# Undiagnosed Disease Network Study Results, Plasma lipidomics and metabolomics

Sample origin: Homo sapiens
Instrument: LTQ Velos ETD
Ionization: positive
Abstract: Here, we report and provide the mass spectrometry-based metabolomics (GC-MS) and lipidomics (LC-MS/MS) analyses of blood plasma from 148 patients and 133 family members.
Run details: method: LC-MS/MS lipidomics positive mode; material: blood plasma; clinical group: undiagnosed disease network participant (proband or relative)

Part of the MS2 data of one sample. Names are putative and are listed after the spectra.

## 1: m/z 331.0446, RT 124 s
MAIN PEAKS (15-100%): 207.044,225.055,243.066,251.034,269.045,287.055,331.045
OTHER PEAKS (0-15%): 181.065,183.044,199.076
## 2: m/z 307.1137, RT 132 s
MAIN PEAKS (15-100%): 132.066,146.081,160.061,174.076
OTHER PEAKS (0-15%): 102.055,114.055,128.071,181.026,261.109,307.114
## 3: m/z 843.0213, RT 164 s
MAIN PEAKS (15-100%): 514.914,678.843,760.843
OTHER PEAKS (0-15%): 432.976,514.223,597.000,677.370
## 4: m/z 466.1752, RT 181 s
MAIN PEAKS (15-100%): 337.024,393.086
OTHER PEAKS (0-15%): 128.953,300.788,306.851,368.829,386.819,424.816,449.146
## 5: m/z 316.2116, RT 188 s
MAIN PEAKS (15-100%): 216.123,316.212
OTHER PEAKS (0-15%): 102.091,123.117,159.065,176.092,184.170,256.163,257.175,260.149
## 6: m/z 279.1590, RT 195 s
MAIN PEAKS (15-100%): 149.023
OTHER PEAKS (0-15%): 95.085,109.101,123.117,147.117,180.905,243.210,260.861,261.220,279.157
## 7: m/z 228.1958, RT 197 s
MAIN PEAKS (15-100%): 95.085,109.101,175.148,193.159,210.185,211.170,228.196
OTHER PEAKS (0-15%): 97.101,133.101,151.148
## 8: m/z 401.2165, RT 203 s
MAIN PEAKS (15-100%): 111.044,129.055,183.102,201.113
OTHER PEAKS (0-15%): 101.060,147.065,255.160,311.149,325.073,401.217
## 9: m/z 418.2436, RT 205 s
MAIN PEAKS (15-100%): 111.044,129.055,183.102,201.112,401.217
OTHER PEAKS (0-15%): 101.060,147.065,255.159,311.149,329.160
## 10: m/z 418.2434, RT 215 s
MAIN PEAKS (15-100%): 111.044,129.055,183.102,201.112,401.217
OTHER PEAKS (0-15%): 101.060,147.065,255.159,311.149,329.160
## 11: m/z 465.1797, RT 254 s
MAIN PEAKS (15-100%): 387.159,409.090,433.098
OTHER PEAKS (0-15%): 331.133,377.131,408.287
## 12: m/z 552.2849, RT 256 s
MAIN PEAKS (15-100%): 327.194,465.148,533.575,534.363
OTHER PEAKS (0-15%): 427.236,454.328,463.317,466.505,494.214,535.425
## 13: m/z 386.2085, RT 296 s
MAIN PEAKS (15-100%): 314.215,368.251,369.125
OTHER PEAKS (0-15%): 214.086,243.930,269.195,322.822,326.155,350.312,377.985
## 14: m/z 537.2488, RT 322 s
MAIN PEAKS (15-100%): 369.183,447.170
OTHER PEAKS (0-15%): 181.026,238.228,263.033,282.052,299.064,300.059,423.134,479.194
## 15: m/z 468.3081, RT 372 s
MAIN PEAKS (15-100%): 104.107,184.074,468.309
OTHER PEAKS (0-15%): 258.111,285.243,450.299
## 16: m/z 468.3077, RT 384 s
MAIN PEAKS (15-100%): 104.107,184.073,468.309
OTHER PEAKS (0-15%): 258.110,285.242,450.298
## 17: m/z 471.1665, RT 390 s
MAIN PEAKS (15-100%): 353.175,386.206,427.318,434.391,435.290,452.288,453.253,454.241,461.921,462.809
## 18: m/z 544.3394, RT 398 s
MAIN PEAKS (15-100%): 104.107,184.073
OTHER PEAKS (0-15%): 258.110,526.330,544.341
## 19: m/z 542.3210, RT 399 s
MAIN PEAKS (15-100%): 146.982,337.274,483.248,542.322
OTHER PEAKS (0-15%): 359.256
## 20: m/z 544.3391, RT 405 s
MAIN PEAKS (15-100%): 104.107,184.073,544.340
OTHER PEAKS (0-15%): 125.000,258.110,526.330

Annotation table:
1 (331.0446): Precursor ion composition C16H11O8+; no structure assigned.
Fragment ions: 331.045 precursor | 287.055 C15H11O6+ (CO2 lost) | 269.045 C15H9O5+ (CH2O3 lost) | 243.066 C14H11O4+ (C2O4 lost) | 225.055 C14H9O3+ | 199.076 C13H11O2+ | 183.044 C12H7O2+ | 181.065 C13H9O+
2 (307.1137): Likely formula C11H18N2O8 ([M+H]+, ion C11H19N2O8+).
Fragment ions: 307.114 precursor | 261.109 C10H17N2O6+ (CH2O2 lost) | 174.076 C7H12NO4+ | 160.061 C6H10NO4+ | 146.081 C6H12NO3+ | 132.066 C5H10NO3+ | 114.055 C5H8NO2+
Candidates for C11H18N2O8 [M+H]+, with the chance of each: CC(C(=O)O)N(CCN(CC(=O)O)CC(=O)O)CC(=O)O 14% | COC(=O)CN(CCN(CC(=O)O)CC(=O)O)CC(=O)O (in silico) 4% | CC(CN(CC(=O)O)CC(=O)O)N(CC(=O)O)CC(=O)O 3% | other 79%
3 (843.0213): Unassigned.
4 (466.1752): Unassigned.
5 (316.2116): Likely formula C16H29NO5 ([M+H]+, ion C16H30NO5+).
Fragment ions: 316.212 precursor | 260.149 C12H22NO5+ (C4H8 lost) | 257.175 C14H25O4+ (C2H5NO lost) | 216.123 C10H18NO4+ | 176.092 C7H14NO4+ | 159.065 C7H11O4+ | 123.117 C9H15+ | 102.091 C5H12NO+
Candidates for C16H29NO5 [M+H]+, with the chance of each: COC(=O)CCC(=O)OCCN1C(C)(C)CC(O)CC1(C)C 37% | C=C(CC(=O)OC)OOCCN1C(C)(C)CC(O)CC1(C)C 17% | other 46%
6 (279.1590): [M+H]+ of C16H22O4. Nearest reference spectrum Dibutyl phthalate, CCCCOC(=O)c1ccccc1C(=O)OCCCC; the fit is partial, so an isomer is as likely.
Fragment ions: 279.157 precursor | 149.023 C8H5O3+ | 147.117 C11H15+ | 123.117 C9H15+ | 109.101 C8H13+ | 95.085 C7H11+
7 (228.1958): Ion formula C13H26NO2+; adduct and structure open. Class: Fatty Acyls.
Fragment ions: 228.196 precursor | 211.170 C13H23O2+ (NH3 lost) | 210.185 C13H24NO+ (H2O lost) | 193.159 C13H21O+ (H2O + NH3 lost) | 175.148 C13H19+ (2 H2O + NH3 lost) | 151.148 C11H19+ (C2H7NO2 lost) | 133.101 C10H13+ (C3H13NO2 lost) | 109.101 C8H13+ | 97.101 C7H13+ | 95.085 C7H11+
8 (401.2165): Ion formula C20H33O8+; adduct and structure open. Class: Carboxylic acids and derivatives.
Fragment ions: 401.217 precursor | 255.160 C14H23O4+ | 201.113 C10H17O4+ | 183.102 C10H15O3+ | 147.065 C6H11O4+ | 129.055 C6H9O3+ | 111.044 C6H7O2+ | 101.060 C5H9O2+
9 (418.2436): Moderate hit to (AA-BD)2 cylic, C1CCCC(=O)OCCCCOC(=O)CCCCC(=O)OCCCCOC1=O; C20H32O8 as [M+NH4]+. The formula is firmer than the structure.
Fragment ions: 401.217 C20H33O8+ (NH3 lost) | 255.159 C14H23O4+ | 201.112 C10H17O4+ | 183.102 C10H15O3+ | 147.065 C6H11O4+ | 129.055 C6H9O3+ | 111.044 C6H7O2+ | 101.060 C5H9O2+
10 (418.2434): [M+NH4]+ of C20H32O8. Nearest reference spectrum (AA-BD)2 cylic, C1CCC(=O)OCCCCOC(=O)CCCCC(=O)OCCCCOC(=O)C1; the fit is partial, so an isomer is as likely.
Fragment ions: 401.217 C20H33O8+ (NH3 lost) | 255.159 C14H23O4+ | 201.112 C10H17O4+ | 183.102 C10H15O3+ | 147.065 C6H11O4+ | 129.055 C6H9O3+ | 111.044 C6H7O2+ | 101.060 C5H9O2+
11 (465.1797): Unassigned.
12 (552.2849): Unassigned.
13 (386.2085): Unknown.
14 (537.2488): No annotation.
15 (468.3081): [M+H]+ of LPC 14:0, C22H46NO7P (rule-based lipid annotation).
Fragment ions: 468.309 precursor | 450.299 C22H45NO6P+ (H2O lost) | 184.074 C5H15NO4P+ | 104.107 C5H14NO+
16 (468.3077): Level 3: LPC 14:0 | C22H46NO7P | [M+H]+.
Fragment ions: 468.309 precursor | 450.298 C22H45NO6P+ (H2O lost) | 285.242 C17H33O3+ | 184.073 C5H15NO4P+ | 104.107 C5H14NO+
17 (471.1665): Unassigned.
18 (544.3394): Lipid: LPC 20:4 (C28H50NO7P, [M+H]+).
Fragment ions: 544.341 precursor | 526.330 C28H49NO6P+ (H2O lost) | 184.073 C5H15NO4P+ | 104.107 C5H14NO+
19 (542.3210): Likely formula C26H50NO7P ([M+Na]+, ion C26H50NNaO7P+). Class: Glycerophospholipids.
Fragment ions: 542.322 precursor | 483.248 C23H41NaO7P+ (C3H9N lost) | 359.256 C21H36NaO3+ | 337.274 C21H37O3+ | 146.982 C2H5NaO4P+
20 (544.3391): LPC 20:4, C28H50NO7P, [M+H]+; lysophosphatidylcholine by its class-specific fragments.
Fragment ions: 544.340 precursor | 526.330 C28H49NO6P+ (H2O lost) | 184.073 C5H15NO4P+ | 104.107 C5H14NO+
